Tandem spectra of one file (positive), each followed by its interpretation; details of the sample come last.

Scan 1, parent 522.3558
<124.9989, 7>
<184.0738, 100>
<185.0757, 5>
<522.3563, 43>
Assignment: The ion is C26H53NO7P+. (p = 1.00). It comes off at 447 s.
Annotated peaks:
  124.9989 C2H6O4P+
  184.0738 C5H15NO4P+
  522.3563 precursor

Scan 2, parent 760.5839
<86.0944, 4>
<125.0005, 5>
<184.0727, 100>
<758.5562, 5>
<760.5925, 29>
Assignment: phosphatidylcholine; PC 34:1; C42H82NO8P; [M+H]+. It comes off at 448 s.
Annotated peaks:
  125.0005 C2H6O4P+
  184.0727 C5H15NO4P+
  760.5925 precursor

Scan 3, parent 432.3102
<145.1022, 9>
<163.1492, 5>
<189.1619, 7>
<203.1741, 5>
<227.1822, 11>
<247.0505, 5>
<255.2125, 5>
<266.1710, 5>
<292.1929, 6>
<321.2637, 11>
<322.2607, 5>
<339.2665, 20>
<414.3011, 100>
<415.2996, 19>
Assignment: The ion is C26H42NO4+. (p = 0.95). It comes off at 447 s.
Annotated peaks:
  414.3011 C26H40NO3+ (loss of H2O)

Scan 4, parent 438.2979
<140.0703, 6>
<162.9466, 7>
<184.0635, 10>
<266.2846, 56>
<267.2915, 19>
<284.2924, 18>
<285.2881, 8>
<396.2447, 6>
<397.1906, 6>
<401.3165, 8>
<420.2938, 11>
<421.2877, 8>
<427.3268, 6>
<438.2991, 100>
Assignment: The ion is C21H45NO6P+. (p = 0.97). It comes off at 451 s.
Annotated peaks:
  140.0703 C7H10NO2+
  266.2846 C18H36N+
  438.2991 precursor

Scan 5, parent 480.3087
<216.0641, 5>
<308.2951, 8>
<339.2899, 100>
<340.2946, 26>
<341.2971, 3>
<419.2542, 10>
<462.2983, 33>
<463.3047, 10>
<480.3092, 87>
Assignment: Lipid: LPE 18:1 (C23H46NO7P, [M+H]+). It comes off at 449 s.
Annotated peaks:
  216.0641 C5H15NO6P+
  308.2951 C20H38NO+
  339.2899 C21H39O3+
  419.2542 C21H40O6P+ (loss of C2H7NO)
  462.2983 C23H45NO6P+ (loss of H2O)
  480.3092 precursor

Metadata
Organism or sample type: Homo sapiens
Acquired on: maXis 4G
Preparation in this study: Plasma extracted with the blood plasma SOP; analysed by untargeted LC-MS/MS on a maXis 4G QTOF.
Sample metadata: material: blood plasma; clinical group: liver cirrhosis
Data set: Nobel twin study blood plasma
Repository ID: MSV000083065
